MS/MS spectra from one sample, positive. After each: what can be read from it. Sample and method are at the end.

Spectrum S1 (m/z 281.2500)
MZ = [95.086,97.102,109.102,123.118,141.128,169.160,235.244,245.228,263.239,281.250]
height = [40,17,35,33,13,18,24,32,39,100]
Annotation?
Ion formula C18H33O2+; adduct and structure open. RT 18.6 min.
Annotated peaks: m/z 95.086 C7H11+; m/z 97.102 C7H13+; m/z 109.102 C8H13+; m/z 123.118 C9H15+; m/z 141.128 C9H17O+; m/z 169.160 C11H21O+; m/z 235.244 C17H31+ (loss of CH2O2); m/z 245.228 C18H29+ (loss of 2 H2O); m/z 263.239 C18H31O+ (loss of H2O); m/z 281.250 precursor

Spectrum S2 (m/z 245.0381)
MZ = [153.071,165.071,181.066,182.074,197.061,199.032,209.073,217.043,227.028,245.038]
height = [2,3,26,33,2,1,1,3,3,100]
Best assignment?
Ion formula probably C14H10ClO2+. RT 19.1 min.
Annotated peaks: m/z 153.071 C12H9+ (loss of C2HClO2); m/z 165.071 C13H9+ (loss of CHClO2); m/z 181.066 C13H9O+ (loss of CHClO); m/z 182.074 C13H10O+•; m/z 197.061 C13H9O2+ (loss of CHCl); m/z 217.043 C13H10ClO+ (loss of CO); m/z 227.028 C14H8ClO+ (loss of H2O); m/z 245.038 precursor

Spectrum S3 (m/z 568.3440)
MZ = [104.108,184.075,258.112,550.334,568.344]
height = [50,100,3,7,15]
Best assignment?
LPC 22:6, C30H50NO7P, [M+H]+; lysophosphatidylcholine by its class-specific fragments. Double-bond position and branching are not determined. RT 19.5 min.
Annotated peaks: m/z 104.108 C5H14NO+; m/z 184.075 C5H15NO4P+; m/z 550.334 C30H49NO6P+ (loss of H2O); m/z 568.344 precursor

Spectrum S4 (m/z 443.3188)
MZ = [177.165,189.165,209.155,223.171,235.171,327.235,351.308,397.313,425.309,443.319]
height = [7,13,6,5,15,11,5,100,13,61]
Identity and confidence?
Ion formula C28H43O4+; adduct and structure open. RT 19.6 min.
Annotated peaks: m/z 177.165 C13H21+; m/z 189.165 C14H21+; m/z 209.155 C13H21O2+; m/z 223.171 C14H23O2+; m/z 235.171 C15H23O2+; m/z 327.235 C22H31O2+; m/z 351.308 C26H39+ (loss of C2H4O4); m/z 397.313 C27H41O2+ (loss of CH2O2); m/z 425.309 C28H41O3+ (loss of H2O); m/z 443.319 precursor

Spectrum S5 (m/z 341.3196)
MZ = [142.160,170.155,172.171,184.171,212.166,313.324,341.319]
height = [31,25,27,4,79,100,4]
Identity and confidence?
C20H41N2O2+; most likely C20H40N2O2 as [M+H]+. No structure assigned. RT 21.0 min.
Annotated peaks: m/z 142.160 C9H20N+; m/z 170.155 C10H20NO+; m/z 172.171 C10H22NO+; m/z 212.166 C12H22NO2+; m/z 313.324 C19H41N2O+ (loss of CO); m/z 341.319 precursor

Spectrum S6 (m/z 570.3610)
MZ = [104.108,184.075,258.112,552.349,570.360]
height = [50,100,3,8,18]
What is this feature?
LPC 22:5, C30H52NO7P, [M+H]+; lysophosphatidylcholine by its class-specific fragments. RT 21.7 min.
Annotated peaks: m/z 104.108 C5H14NO+; m/z 184.075 C5H15NO4P+; m/z 552.349 C30H51NO6P+ (loss of H2O); m/z 570.360 precursor

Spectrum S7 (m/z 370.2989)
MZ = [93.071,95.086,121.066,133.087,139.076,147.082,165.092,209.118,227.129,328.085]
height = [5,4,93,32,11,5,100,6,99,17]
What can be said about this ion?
C21H40NO4+; most likely C21H36O4 as [M+NH4]+. No structure assigned. Likely class: Phenol ethers. RT 22.0 min.
Candidates for C21H36O4 [M+NH4]+, with the chance of each: CCCCCCC(C)(C)c1ccc(OCCOCCOCCO)cc1, p=0.29; other, p=0.71
Annotated peaks: m/z 93.071 C7H9+; m/z 95.086 C7H11+; m/z 121.066 C8H9O+; m/z 139.076 C8H11O2+; m/z 147.082 C10H11O+; m/z 165.092 C10H13O2+; m/z 227.129 C12H19O4+

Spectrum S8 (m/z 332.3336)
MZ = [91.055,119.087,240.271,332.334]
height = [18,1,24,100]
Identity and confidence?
[M]+ of C23H42N: Benzyl-dimethyl-tetradecylammonium, CCCCCCCCCCCCCC[N+](C)(C)Cc1ccccc1, or an isomer much like it. Likely class: Benzene and substituted derivatives. RT 22.6 min.
Candidates for C23H42N [M]+, with the chance of each: Benzyl-dimethyl-tetradecylammonium, CCCCCCCCCCCCCC[N+](C)(C)Cc1ccccc1, p=0.49; other, p=0.51
Annotated peaks: m/z 91.055 C7H7+; m/z 119.087 C9H11+; m/z 240.271 C16H34N+ (loss of C7H8); m/z 332.334 precursor

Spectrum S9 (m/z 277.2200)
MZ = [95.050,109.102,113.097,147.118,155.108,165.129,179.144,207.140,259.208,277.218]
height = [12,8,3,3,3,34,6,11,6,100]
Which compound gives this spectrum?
Ion formula C18H29O2+; adduct and structure open. RT 23.2 min.
Annotated peaks: m/z 95.050 C6H7O+; m/z 109.102 C8H13+; m/z 113.097 C7H13O+; m/z 147.118 C11H15+; m/z 155.108 C9H15O2+; m/z 165.129 C11H17O+; m/z 179.144 C12H19O+ (loss of C6H10O); m/z 207.140 C13H19O2+ (loss of C5H10); m/z 259.208 C18H27O+ (loss of H2O); m/z 277.218 precursor

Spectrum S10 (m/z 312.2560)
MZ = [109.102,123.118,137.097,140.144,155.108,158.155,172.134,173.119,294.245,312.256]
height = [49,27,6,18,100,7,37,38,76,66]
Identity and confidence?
C18H34NO3+; most likely C18H33NO3 as [M+H]+. No structure assigned. RT 23.3 min.
Annotated peaks: m/z 109.102 C8H13+; m/z 123.118 C9H15+; m/z 137.097 C9H13O+; m/z 140.144 C9H18N+; m/z 155.108 C9H15O2+; m/z 158.155 C9H20NO+; m/z 172.134 C9H18NO2+; m/z 173.119 C9H17O3+; m/z 294.245 C18H32NO2+ (loss of H2O); m/z 312.256 precursor

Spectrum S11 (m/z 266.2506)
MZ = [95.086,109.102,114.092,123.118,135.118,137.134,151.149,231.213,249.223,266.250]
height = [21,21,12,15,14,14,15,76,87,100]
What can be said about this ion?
Ion formula C17H32NO+; adduct and structure open. RT 23.5 min.
Annotated peaks: m/z 95.086 C7H11+; m/z 109.102 C8H13+; m/z 114.092 C6H12NO+; m/z 123.118 C9H15+; m/z 135.118 C10H15+; m/z 137.134 C10H17+; m/z 151.149 C11H19+; m/z 231.213 C17H27+ (loss of H2O + NH3); m/z 249.223 C17H29O+ (loss of NH3); m/z 266.250 precursor

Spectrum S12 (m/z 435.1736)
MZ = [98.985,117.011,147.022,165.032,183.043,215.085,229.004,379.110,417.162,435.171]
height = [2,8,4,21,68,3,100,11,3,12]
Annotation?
C19H33O7P2+; most likely C19H32O7P2 as [M+H]+. No structure assigned. Likely class: Benzene and substituted derivatives. RT 24.6 min.
Candidates for C19H32O7P2 [M+H]+, with the chance of each: CC(C)(C)c1ccc(OP2OCC(CO)(COP(O)O)CO2)c(C(C)(C)C)c1 (in silico), p=0.20; other, p=0.80
Annotated peaks: m/z 165.032 C5H10O4P+; m/z 229.004 C5H11O6P2+; m/z 379.110 C15H25O7P2+ (loss of C4H8); m/z 435.171 precursor

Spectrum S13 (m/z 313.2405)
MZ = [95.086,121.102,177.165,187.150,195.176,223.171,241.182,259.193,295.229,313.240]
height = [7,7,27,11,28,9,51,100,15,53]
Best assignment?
Ion formula probably C18H33O4+. RT 25.2 min.
Candidates for C18H32O4 [M+H]+, with the chance of each: 1,6-dioxacycloicosane-7,20-dione, O=C1CCCCCCCCCCCCC(=O)OCCCCO1, p=0.22; other, p=0.78
Annotated peaks: m/z 95.086 C7H11+; m/z 121.102 C9H13+; m/z 177.165 C13H21+; m/z 195.176 C13H23O+; m/z 223.171 C14H23O2+ (loss of C4H10O2); m/z 241.182 C14H25O3+ (loss of C4H8O); m/z 259.193 C14H27O4+ (loss of C4H6); m/z 295.229 C18H31O3+ (loss of H2O); m/z 313.240 precursor

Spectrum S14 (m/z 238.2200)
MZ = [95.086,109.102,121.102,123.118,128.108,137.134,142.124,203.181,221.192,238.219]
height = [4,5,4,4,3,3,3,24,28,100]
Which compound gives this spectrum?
Ion formula C15H28NO+; adduct and structure open. RT 26.9 min.
Annotated peaks: m/z 95.086 C7H11+; m/z 109.102 C8H13+; m/z 121.102 C9H13+; m/z 123.118 C9H15+; m/z 128.108 C7H14NO+; m/z 137.134 C10H17+; m/z 142.124 C8H16NO+ (loss of C7H12); m/z 203.181 C15H23+ (loss of H2O + NH3); m/z 221.192 C15H25O+ (loss of NH3); m/z 238.219 precursor

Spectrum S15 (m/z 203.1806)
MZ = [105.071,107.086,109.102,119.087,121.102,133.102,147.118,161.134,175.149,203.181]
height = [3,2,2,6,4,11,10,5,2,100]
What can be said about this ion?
Ion formula C15H23+; adduct and structure open. Possibly an in-source product of S14. RT 26.9 min.
Annotated peaks: m/z 105.071 C8H9+ (loss of C7H14); m/z 107.086 C8H11+ (loss of C7H12); m/z 109.102 C8H13+ (loss of C7H10); m/z 119.087 C9H11+ (loss of C6H12); m/z 121.102 C9H13+ (loss of C6H10); m/z 133.102 C10H13+ (loss of C5H10); m/z 147.118 C11H15+ (loss of C4H8); m/z 161.134 C12H17+ (loss of C3H6); m/z 175.149 C13H19+ (loss of C2H4); m/z 203.181 precursor

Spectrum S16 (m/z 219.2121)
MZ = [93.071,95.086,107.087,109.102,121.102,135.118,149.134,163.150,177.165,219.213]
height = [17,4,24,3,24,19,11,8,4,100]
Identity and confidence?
Ion formula C16H27+; adduct and structure open. RT 27.0 min.
Annotated peaks: m/z 93.071 C7H9+; m/z 95.086 C7H11+; m/z 107.087 C8H11+; m/z 109.102 C8H13+; m/z 121.102 C9H13+ (loss of C7H14); m/z 135.118 C10H15+ (loss of C6H12); m/z 149.134 C11H17+ (loss of C5H10); m/z 163.150 C12H19+ (loss of C4H8); m/z 177.165 C13H21+ (loss of C3H6); m/z 219.213 precursor

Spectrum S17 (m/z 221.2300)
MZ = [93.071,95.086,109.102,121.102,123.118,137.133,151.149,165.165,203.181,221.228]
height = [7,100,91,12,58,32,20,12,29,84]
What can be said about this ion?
Ion formula C16H29+; adduct and structure open. RT 27.2 min.
Annotated peaks: m/z 93.071 C7H9+; m/z 95.086 C7H11+; m/z 109.102 C8H13+; m/z 121.102 C9H13+; m/z 123.118 C9H15+ (loss of C7H14); m/z 137.133 C10H17+ (loss of C6H12); m/z 151.149 C11H19+ (loss of C5H10); m/z 165.165 C12H21+ (loss of C4H8); m/z 221.228 precursor

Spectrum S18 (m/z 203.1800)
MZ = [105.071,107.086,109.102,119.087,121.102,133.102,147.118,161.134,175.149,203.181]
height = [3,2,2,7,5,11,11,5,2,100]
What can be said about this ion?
Ion formula C15H23+; adduct and structure open. RT 28.4 min.
Annotated peaks: m/z 105.071 C8H9+ (loss of C7H14); m/z 107.086 C8H11+ (loss of C7H12); m/z 109.102 C8H13+ (loss of C7H10); m/z 119.087 C9H11+ (loss of C6H12); m/z 121.102 C9H13+ (loss of C6H10); m/z 133.102 C10H13+ (loss of C5H10); m/z 147.118 C11H15+ (loss of C4H8); m/z 161.134 C12H17+ (loss of C3H6); m/z 175.149 C13H19+ (loss of C2H4); m/z 203.181 precursor

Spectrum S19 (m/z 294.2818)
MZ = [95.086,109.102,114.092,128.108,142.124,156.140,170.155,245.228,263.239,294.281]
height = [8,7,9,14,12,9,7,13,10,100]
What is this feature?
Ion formula C19H36NO+; adduct and structure open. RT 28.6 min.
Annotated peaks: m/z 95.086 C7H11+; m/z 109.102 C8H13+; m/z 114.092 C6H12NO+; m/z 128.108 C7H14NO+; m/z 142.124 C8H16NO+; m/z 156.140 C9H18NO+; m/z 170.155 C10H20NO+; m/z 245.228 C18H29+ (loss of CH7NO); m/z 263.239 C18H31O+ (loss of CH5N); m/z 294.281 precursor

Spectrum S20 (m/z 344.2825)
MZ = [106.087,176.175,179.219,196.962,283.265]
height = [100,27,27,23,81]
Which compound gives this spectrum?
Ion formula C19H38NO4+; adduct and structure open. RT 29.2 min.
Annotated peaks: m/z 106.087 C4H12NO2+; m/z 283.265 C18H35O2+ (loss of CH3NO2)

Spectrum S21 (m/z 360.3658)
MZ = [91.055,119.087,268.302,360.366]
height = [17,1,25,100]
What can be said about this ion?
[M]+ of C25H46N: Cetalkonium, CCCCCCCCCCCCCCCC[N+](C)(C)Cc1ccccc1, or an isomer much like it. Likely class: Benzene and substituted derivatives. RT 29.8 min.
Candidates for C25H46N [M]+, with the chance of each: Cetalkonium, CCCCCCCCCCCCCCCC[N+](C)(C)Cc1ccccc1, p=0.48; other, p=0.52
Annotated peaks: m/z 91.055 C7H7+; m/z 268.302 C18H38N+ (loss of C7H8); m/z 360.366 precursor

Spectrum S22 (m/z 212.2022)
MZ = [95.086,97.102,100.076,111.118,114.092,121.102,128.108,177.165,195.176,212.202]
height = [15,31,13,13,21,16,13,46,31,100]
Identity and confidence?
Ion formula C13H26NO+; adduct and structure open. RT 33.0 min.
Annotated peaks: m/z 95.086 C7H11+; m/z 97.102 C7H13+; m/z 100.076 C5H10NO+; m/z 111.118 C8H15+; m/z 114.092 C6H12NO+ (loss of C7H14); m/z 128.108 C7H14NO+ (loss of C6H12); m/z 177.165 C13H21+ (loss of H2O + NH3); m/z 195.176 C13H23O+ (loss of NH3); m/z 212.202 precursor

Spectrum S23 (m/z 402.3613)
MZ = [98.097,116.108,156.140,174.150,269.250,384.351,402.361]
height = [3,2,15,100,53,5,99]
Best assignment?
C23H48NO4+; most likely C23H47NO4 as [M+H]+. No structure assigned. RT 36.7 min.
Annotated peaks: m/z 156.140 C9H18NO+; m/z 174.150 C9H20NO2+; m/z 269.250 C17H33O2+; m/z 384.351 C23H46NO3+ (loss of H2O); m/z 402.361 precursor

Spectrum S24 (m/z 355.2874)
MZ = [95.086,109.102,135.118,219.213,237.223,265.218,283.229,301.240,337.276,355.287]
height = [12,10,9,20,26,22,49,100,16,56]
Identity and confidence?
Ion formula C21H39O4+; adduct and structure open. RT 38.5 min.
Candidates for C21H38O4 [M+H]+, with the chance of each: 1,6-dioxacyclotricosane-7,23-dione, O=C1CCCCCCCCCCCCCCCC(=O)OCCCCO1, p=0.13; other, p=0.87
Annotated peaks: m/z 95.086 C7H11+; m/z 109.102 C8H13+; m/z 135.118 C10H15+; m/z 219.213 C16H27+; m/z 237.223 C16H29O+; m/z 265.218 C17H29O2+ (loss of C4H10O2); m/z 283.229 C17H31O3+ (loss of C4H8O); m/z 301.240 C17H33O4+ (loss of C4H6); m/z 337.276 C21H37O3+ (loss of H2O); m/z 355.287 precursor

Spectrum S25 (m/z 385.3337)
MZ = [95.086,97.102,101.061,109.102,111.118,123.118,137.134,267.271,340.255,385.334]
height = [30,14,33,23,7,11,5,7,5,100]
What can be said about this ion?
Ion formula C23H45O4+; adduct and structure open. Likely class: Fatty Acyls. RT 42.4 min.
Candidates for C23H44O4 [M+H]+, with the chance of each: [3-(hydroxymethyl)oxetan-3-yl]methyl octadecanoate, CCCCCCCCCCCCCCCCCC(=O)OCC1(CO)COC1, p=0.40; other, p=0.60
Annotated peaks: m/z 95.086 C7H11+; m/z 97.102 C7H13+; m/z 101.061 C5H9O2+; m/z 109.102 C8H13+; m/z 111.118 C8H15+; m/z 123.118 C9H15+; m/z 137.134 C10H17+; m/z 267.271 C18H35O+; m/z 385.334 precursor

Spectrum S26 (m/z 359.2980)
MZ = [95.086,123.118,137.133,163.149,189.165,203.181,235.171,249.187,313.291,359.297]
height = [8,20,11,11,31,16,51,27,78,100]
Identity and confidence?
Ion formula C24H39O2+; adduct and structure open. Likely class: Prenol lipids. RT 42.9 min.
Annotated peaks: m/z 95.086 C7H11+; m/z 123.118 C9H15+; m/z 137.133 C10H17+; m/z 163.149 C12H19+; m/z 189.165 C14H21+; m/z 203.181 C15H23+; m/z 235.171 C15H23O2+; m/z 249.187 C16H25O2+; m/z 313.291 C23H37+ (loss of CH2O2); m/z 359.297 precursor

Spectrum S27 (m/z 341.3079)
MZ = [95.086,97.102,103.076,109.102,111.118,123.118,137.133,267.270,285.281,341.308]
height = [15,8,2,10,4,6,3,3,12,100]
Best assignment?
Ion formula C21H41O3+; adduct and structure open. Likely class: Glycerolipids. RT 43.0 min.
Annotated peaks: m/z 95.086 C7H11+; m/z 97.102 C7H13+; m/z 103.076 C5H11O2+; m/z 109.102 C8H13+; m/z 111.118 C8H15+; m/z 123.118 C9H15+; m/z 137.133 C10H17+; m/z 267.270 C18H35O+ (loss of C3H6O2); m/z 285.281 C18H37O2+ (loss of C3H4O); m/z 341.308 precursor

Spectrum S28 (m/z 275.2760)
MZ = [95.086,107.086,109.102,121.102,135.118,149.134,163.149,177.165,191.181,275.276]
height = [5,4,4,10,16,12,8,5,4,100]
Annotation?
Ion formula C20H35+; adduct and structure open. Likely class: Unsaturated hydrocarbons. RT 43.4 min.
Annotated peaks: m/z 95.086 C7H11+; m/z 107.086 C8H11+; m/z 109.102 C8H13+; m/z 121.102 C9H13+; m/z 135.118 C10H15+; m/z 149.134 C11H17+; m/z 163.149 C12H19+; m/z 177.165 C13H21+ (loss of C7H14); m/z 191.181 C14H23+ (loss of C6H12); m/z 275.276 precursor

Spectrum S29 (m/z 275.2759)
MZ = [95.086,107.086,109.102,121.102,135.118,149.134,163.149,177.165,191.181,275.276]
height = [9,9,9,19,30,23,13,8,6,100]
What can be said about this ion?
Ion formula C20H35+; adduct and structure open. RT 44.6 min.
Annotated peaks: m/z 95.086 C7H11+; m/z 107.086 C8H11+; m/z 109.102 C8H13+; m/z 121.102 C9H13+; m/z 135.118 C10H15+; m/z 149.134 C11H17+; m/z 163.149 C12H19+; m/z 177.165 C13H21+ (loss of C7H14); m/z 191.181 C14H23+ (loss of C6H12); m/z 275.276 precursor

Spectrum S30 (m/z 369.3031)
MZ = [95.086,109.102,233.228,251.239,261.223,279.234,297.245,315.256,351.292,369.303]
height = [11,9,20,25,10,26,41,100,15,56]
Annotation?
Ion formula C22H41O4+; adduct and structure open. RT 44.7 min.
Candidates, with the chance of each: 1,6-dioxacyclotetracosane-7,24-dione, O=C1CCCCCCCCCCCCCCCCC(=O)OCCCCO1 as [M+H]+, p=0.13; O=C(O)CCCCCCCCCCCCCCCCC(=O)OCCCCO as [M+H-H2O]+ (in silico), p=0.04; other, p=0.83
Annotated peaks: m/z 95.086 C7H11+; m/z 109.102 C8H13+; m/z 233.228 C17H29+; m/z 251.239 C17H31O+; m/z 279.234 C18H31O2+ (loss of C4H10O2); m/z 297.245 C18H33O3+ (loss of C4H8O); m/z 315.256 C18H35O4+ (loss of C4H6); m/z 351.292 C22H39O3+ (loss of H2O); m/z 369.303 precursor

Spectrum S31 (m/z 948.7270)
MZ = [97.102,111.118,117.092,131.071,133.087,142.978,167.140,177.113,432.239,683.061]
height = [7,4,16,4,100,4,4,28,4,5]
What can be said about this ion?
C48H102NO16+; most likely C48H98O16 as [M+NH4]+. No structure assigned. Likely class: Organooxygen compounds. RT 45.7 min.
Candidates for C48H98O16 [M+NH4]+, with the chance of each: CCCCCCCCCCCCCCCCCCOCCOCCOCCOCCOCCOCCOCCOCCOCCOCCOCCOCCOCCOCCOCCO, p=0.30; other, p=0.70
Annotated peaks: m/z 97.102 C7H13+; m/z 111.118 C8H15+; m/z 117.092 C6H13O2+; m/z 131.071 C6H11O3+; m/z 133.087 C6H13O3+; m/z 177.113 C8H17O4+

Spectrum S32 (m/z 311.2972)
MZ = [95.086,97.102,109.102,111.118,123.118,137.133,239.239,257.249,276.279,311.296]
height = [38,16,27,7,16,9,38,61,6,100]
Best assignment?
Ion formula C20H39O2+; adduct and structure open. RT 46.5 min.
Annotated peaks: m/z 95.086 C7H11+; m/z 97.102 C7H13+; m/z 109.102 C8H13+; m/z 111.118 C8H15+; m/z 123.118 C9H15+; m/z 137.133 C10H17+; m/z 239.239 C16H31O+ (loss of C4H8O); m/z 257.249 C16H33O2+ (loss of C4H6); m/z 311.296 precursor

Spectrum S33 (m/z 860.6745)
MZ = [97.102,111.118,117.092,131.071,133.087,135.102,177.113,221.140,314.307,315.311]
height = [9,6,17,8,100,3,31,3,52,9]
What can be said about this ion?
Ion formula C44H94NO14+; adduct and structure open. Likely class: Organooxygen compounds. RT 46.8 min.
Annotated peaks: m/z 97.102 C7H13+; m/z 111.118 C8H15+; m/z 117.092 C6H13O2+; m/z 131.071 C6H11O3+; m/z 133.087 C6H13O3+; m/z 177.113 C8H17O4+; m/z 314.307 C19H40NO2+

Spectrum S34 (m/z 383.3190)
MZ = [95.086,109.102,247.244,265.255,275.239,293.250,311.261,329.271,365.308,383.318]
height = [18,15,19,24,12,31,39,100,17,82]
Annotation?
Ion formula C23H43O4+; adduct and structure open. RT 49.4 min.
Annotated peaks: m/z 95.086 C7H11+; m/z 109.102 C8H13+; m/z 247.244 C18H31+; m/z 265.255 C18H33O+; m/z 293.250 C19H33O2+ (loss of C4H10O2); m/z 311.261 C19H35O3+ (loss of C4H8O); m/z 329.271 C19H37O4+ (loss of C4H6); m/z 365.308 C23H41O3+ (loss of H2O); m/z 383.318 precursor

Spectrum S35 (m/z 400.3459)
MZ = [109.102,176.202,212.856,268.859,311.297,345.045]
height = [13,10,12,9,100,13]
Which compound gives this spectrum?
Ion formula C23H46NO4+; adduct and structure open. RT 49.7 min.
Annotated peaks: m/z 109.102 C8H13+; m/z 311.297 C20H39O2+ (loss of C3H7NO2)

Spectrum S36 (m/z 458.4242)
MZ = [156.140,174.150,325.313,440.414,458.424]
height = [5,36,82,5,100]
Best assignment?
C27H56NO4+; most likely C27H55NO4 as [M+H]+. No structure assigned. Likely class: Fatty Acyls. RT 54.8 min.
Candidates for C27H55NO4 [M+H]+, with the chance of each: CCCCCCCCCCCCCCCCCC(=O)OC(C)CN(CC(C)O)CC(C)O (in silico), p=0.10; other, p=0.90
Annotated peaks: m/z 156.140 C9H18NO+; m/z 174.150 C9H20NO2+; m/z 325.313 C21H41O2+; m/z 440.414 C27H54NO3+ (loss of H2O); m/z 458.424 precursor

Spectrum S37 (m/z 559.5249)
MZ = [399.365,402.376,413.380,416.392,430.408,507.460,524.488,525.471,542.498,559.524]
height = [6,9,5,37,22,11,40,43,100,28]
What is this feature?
Ion formula probably C36H67N2O2+. RT 55.2 min.
Annotated peaks: m/z 399.365 C28H47O+; m/z 402.376 C27H48NO+; m/z 413.380 C29H49O+; m/z 416.392 C28H50NO+; m/z 430.408 C29H52NO+; m/z 524.488 C36H62NO+ (loss of H2O + NH3); m/z 542.498 C36H64NO2+ (loss of NH3); m/z 559.524 precursor

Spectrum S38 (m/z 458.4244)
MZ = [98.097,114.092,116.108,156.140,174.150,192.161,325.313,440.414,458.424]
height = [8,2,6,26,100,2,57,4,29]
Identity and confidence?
C27H56NO4+; most likely C27H55NO4 as [M+H]+. No structure assigned. Likely class: Fatty Acyls. RT 55.9 min.
Candidates for C27H55NO4 [M+H]+, with the chance of each: CCCCCCCCCCCCCCCCCC(=O)OC(C)CN(CC(C)O)CC(C)O (in silico), p=0.10; other, p=0.90
Annotated peaks: m/z 98.097 C6H12N+; m/z 116.108 C6H14NO+; m/z 156.140 C9H18NO+; m/z 174.150 C9H20NO2+; m/z 325.313 C21H41O2+; m/z 458.424 precursor

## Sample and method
Species: Mus musculus
Instrument: LTQ Orbitrap Velos
Preparation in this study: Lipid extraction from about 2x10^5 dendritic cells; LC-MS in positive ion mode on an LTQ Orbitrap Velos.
Sample metadata: material: dendritic cells; time: 4 h; method: lipidomics, positive mode, LTQ Orbitrap Velos; treatment: mock inoculum
Project: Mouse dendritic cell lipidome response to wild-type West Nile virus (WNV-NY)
